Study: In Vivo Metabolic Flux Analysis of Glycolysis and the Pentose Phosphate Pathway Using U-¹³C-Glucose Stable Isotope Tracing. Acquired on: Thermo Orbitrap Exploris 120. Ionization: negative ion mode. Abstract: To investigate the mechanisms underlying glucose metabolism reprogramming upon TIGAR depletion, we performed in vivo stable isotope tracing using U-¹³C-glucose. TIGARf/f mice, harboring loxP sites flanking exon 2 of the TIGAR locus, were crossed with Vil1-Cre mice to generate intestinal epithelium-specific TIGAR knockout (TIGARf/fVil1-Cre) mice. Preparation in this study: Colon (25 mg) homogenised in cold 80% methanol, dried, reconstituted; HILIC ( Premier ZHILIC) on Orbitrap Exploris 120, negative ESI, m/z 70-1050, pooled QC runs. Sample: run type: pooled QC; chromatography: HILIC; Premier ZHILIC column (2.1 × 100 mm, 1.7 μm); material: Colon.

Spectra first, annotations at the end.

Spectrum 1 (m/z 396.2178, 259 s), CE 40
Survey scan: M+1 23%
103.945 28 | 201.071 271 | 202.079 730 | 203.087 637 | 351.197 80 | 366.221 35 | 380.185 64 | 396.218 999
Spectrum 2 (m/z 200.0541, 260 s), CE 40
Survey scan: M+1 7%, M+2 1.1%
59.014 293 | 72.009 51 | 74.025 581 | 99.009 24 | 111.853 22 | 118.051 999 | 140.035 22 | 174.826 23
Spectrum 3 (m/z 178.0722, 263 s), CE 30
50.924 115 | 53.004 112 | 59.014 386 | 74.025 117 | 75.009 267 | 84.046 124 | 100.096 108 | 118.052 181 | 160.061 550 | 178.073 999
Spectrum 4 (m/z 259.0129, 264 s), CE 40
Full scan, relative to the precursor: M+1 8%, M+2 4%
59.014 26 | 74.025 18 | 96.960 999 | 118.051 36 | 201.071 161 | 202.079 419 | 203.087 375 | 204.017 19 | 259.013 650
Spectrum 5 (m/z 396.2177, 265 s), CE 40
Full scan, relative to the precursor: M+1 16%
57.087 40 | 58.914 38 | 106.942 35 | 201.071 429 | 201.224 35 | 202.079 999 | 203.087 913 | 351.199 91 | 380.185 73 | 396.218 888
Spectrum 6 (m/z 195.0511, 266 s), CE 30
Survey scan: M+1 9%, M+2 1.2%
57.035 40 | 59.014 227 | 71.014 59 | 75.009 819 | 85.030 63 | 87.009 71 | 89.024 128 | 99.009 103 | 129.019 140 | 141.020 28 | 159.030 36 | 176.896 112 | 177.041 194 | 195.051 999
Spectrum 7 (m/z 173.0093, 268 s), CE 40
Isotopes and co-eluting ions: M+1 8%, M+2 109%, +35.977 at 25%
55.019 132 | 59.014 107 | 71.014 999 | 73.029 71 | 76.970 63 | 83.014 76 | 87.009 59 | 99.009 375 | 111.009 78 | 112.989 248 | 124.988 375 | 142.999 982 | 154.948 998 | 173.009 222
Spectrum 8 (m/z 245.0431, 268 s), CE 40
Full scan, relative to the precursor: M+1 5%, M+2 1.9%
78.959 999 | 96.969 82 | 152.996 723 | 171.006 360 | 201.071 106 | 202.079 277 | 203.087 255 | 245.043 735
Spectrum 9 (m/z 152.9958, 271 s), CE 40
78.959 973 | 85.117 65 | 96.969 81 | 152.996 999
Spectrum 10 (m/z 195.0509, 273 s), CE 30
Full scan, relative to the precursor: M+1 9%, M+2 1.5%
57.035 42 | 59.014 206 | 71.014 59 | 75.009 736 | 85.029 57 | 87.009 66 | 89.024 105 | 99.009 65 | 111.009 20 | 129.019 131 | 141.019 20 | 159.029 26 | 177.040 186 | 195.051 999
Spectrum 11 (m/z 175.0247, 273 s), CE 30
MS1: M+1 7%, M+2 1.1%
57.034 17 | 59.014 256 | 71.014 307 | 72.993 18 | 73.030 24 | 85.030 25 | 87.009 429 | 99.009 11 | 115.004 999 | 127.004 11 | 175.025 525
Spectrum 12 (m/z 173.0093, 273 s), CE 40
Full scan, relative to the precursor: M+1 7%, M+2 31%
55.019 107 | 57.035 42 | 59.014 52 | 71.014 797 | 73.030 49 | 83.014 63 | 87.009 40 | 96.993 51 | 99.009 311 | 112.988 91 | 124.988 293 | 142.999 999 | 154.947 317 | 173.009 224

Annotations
1 (396.2178): Best formula C24H31NO4 as [M-H]-; not identified further.
Annotated peaks: 351.197 C23H27O3- loss of CH3NO | 396.218 C24H30NO4- precursor
2 (200.0541): The ion is C6H11NNaO5-. Another ion of the same compound would help confirm this. Confidence 0.97.
Annotated peaks: 59.014 C2H3O2- | 72.009 C2H2NO2- | 74.025 C2H4NO2- | 118.051 C4H8NO3- loss of C2H3NaO2
3 (178.0722): The ion is C6H12NO5-. Confidence 0.99.
Annotated peaks: 53.004 C3HO- | 59.014 C2H3O2- | 74.025 C2H4NO2- | 75.009 C2H3O3- | 84.046 C4H6NO- loss of C2H6O4 | 118.052 C4H8NO3- loss of C2H4O2 | 160.061 C6H10NO4- loss of H2O | 178.073 C6H12NO5- precursor
4 (259.0129): Likely formula C6H12O9S ([M-H]-, ion C6H11O9S-). Confidence 0.90.
Annotated peaks: 96.960 HO4S- | 259.013 C6H11O9S- precursor
Structure candidates for C6H12O9S [M-H]-, most likely first: galactose 6-sulfate, O=S(=O)(O)OCC1OC(O)C(O)C(O)C1O, p=19% | 3-O-sulfo-galactopyranose, O=S(=O)(O)OC1C(O)C(O)OC(CO)C1O, p=8% | O=S(=O)(O)OC1OC(CO)C(O)C(O)C1O, p=7% | 4-(Hydrogen sulfate)-galactopyranose, O=S(=O)(O)OC1C(CO)OC(O)C(O)C1O, p=7% | glucose 6-sulfate, O=CC(O)C(O)C(O)C(O)COS(=O)(=O)O, p=4% | none of these, p=55%
5 (396.2177): Level 4: C24H31NO4 | [M-H]-.
6 (195.0511): [M-H]- of C6H12O7. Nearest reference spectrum Gluconic acid, O=C(O)C(O)C(O)C(O)C(O)CO; the fit is partial, so an isomer is as likely. Class: Organic oxygen compounds > Organooxygen compounds.
Annotated peaks: 57.035 C3H5O- | 59.014 C2H3O2- | 71.014 C3H3O2- | 75.009 C2H3O3- | 85.030 C4H5O2- | 87.009 C3H3O3- | 89.024 C3H5O3- | 99.009 C4H3O3- loss of C2H8O4 | 129.019 C5H5O4- loss of CH6O3 | 141.020 C6H5O4- loss of 3 H2O | 159.030 C6H7O5- loss of 2 H2O | 177.041 C6H9O6- loss of H2O | 195.051 C6H11O7- precursor
7 (173.0093): Neutral formula C6H6O6 ([M-H]-); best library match Dehydroascorbic acid, SMILES O=C1OC(C(O)CO)C(=O)C1=O. Class: Organoheterocyclic compounds > Lactones.
Annotated peaks: 55.019 C3H3O- | 59.014 C2H3O2- acetate or sugar cross-ring ion | 71.014 C3H3O2- | 73.029 C3H5O2- loss of C3O4 | 83.014 C4H3O2- loss of C2H2O4 | 87.009 C3H3O3- loss of C3H2O3 | 99.009 C4H3O3- loss of C2H2O3 | 111.009 C5H3O3- loss of CH2O3 | 112.989 C4HO4- from *C1OC(=O)C(=O)C1=O | 142.999 C5H3O5- loss of CH2O | 173.009 C6H5O6- precursor
8 (245.0431): The ion is C6H14O8P-.
Annotated peaks: 78.959 O3P- | 96.969 H2O4P- | 152.996 C3H6O5P- loss of C3H8O3 | 171.006 C3H8O6P- loss of C3H6O2 | 245.043 C6H14O8P- precursor
9 (152.9958): The ion is C3H6O5P-. Confidence 0.98.
Annotated peaks: 78.959 O3P- loss of C3H6O2 | 96.969 H2O4P- loss of C3H4O | 152.996 C3H6O5P- precursor
10 (195.0509): Formula C6H12O7, ion [M-H]-. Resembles Gluconic acid (C(O)(C(O)CO)C(O)C(O)C(=O)O) but not peak for peak; possibly an isomer. Compound class: Organic oxygen compounds > Organooxygen compounds.
Annotated peaks: 57.035 C3H5O- | 59.014 C2H3O2- | 71.014 C3H3O2- | 75.009 C2H3O3- | 85.029 C4H5O2- | 87.009 C3H3O3- | 89.024 C3H5O3- | 99.009 C4H3O3- loss of C2H8O4 | 129.019 C5H5O4- loss of CH6O3 | 159.029 C6H7O5- loss of 2 H2O | 177.040 C6H9O6- loss of H2O | 195.051 C6H11O7- precursor
11 (175.0247): Level 2: Ascorbic acid | C6H8O6 | [M-H]- | O=C1OC(C(O)CO)C(O)=C1O Could also be OCC(O)c1oc(O)c(O)c1O. (Dihydrofurans).
Annotated peaks: 57.034 C3H5O- | 59.014 C2H3O2- | 71.014 C3H3O2- | 72.993 C2HO3- | 73.030 C3H5O2- | 85.030 C4H5O2- loss of C2H2O4 | 87.009 C3H3O3- loss of C3H4O3 | 99.009 C4H3O3- loss of C2H4O3 | 115.004 C4H3O4- loss of C2H4O2 | 127.004 C5H3O4- loss of CH4O2 | 175.025 C6H7O6- precursor
12 (173.0093): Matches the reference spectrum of Dehydroascorbic acid. Formula C6H6O6, ion [M-H]-, structure O=C1OC(C(O)CO)C(=O)C1=O. Class: Organoheterocyclic compounds / Lactones.
Annotated peaks: 55.019 C3H3O- | 57.035 C3H5O- | 59.014 C2H3O2- acetate or sugar cross-ring ion | 71.014 C3H3O2- | 73.030 C3H5O2- loss of C3O4 | 83.014 C4H3O2- loss of C2H2O4 | 87.009 C3H3O3- loss of C3H2O3 | 96.993 C4HO3- loss of C2H4O3 | 99.009 C4H3O3- loss of C2H2O3 | 112.988 C4HO4- from *C1OC(=O)C(=O)C1=O | 142.999 C5H3O5- loss of CH2O | 173.009 C6H5O6- precursor
